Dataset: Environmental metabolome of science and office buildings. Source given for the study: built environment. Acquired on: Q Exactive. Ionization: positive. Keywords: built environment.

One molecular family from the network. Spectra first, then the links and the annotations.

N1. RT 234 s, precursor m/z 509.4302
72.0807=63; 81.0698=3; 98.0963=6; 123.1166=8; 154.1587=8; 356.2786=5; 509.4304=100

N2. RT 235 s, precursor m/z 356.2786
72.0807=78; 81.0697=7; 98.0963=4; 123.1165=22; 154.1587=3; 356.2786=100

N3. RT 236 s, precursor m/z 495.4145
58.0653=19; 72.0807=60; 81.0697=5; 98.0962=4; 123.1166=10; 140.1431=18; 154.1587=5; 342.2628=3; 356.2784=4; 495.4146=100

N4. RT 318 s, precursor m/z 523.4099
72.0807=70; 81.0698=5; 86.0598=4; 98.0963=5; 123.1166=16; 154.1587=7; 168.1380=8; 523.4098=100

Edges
N1 = N2 +C10H19N (153.1516)
N4 = N1 +O -H2 (13.9797)
N1 = N3 +CH2 (14.0157)

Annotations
N1: Putatively Bis(1,2,2,6,6-pentamethyl-4-piperidyl) sebacate (C30H56N2O4, [M+H]+): CN1C(C)(C)CC(OC(=O)CCCCCCCCC(=O)OC2CC(C)(C)N(C)C(C)(C)C2)CC1(C)C
N2: Ion formula C20H38NO4+; adduct and structure open. Class: Fatty Acyls. (p = 1.00)
N4: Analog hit: Bis(1,2,2,6,6-pentamethyl-4-piperidyl) sebacate | CN1C(C)(C)CC(OC(=O)CCCCCCCCC(=O)OC2CC(C)(C)N(C)C(C)(C)C2)CC1(C)C | [M+H]+ | delta +13.9793 | +O -H2. Likely C30H54N2O5, observed as [M+H]+. Likely change: CH2 oxidized to a carbonyl. The formula is firmer than the structure.
N3: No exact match. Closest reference: Bis(2,2,6,6-tetramethyl-4-piperidyl)sebacate, CC1(C)CC(OC(=O)CCCCCCCCC(=O)OC2CC(C)(C)NC(C)(C)C2)CC(C)(C)N1 ([M+H]+ 481.4000), shifted by +14.0157 (+CH2). So [M+H]+ of C29H54N2O4. Likely change: one more CH2 (methylated form or homolog). Treat the relationship as a lead only.
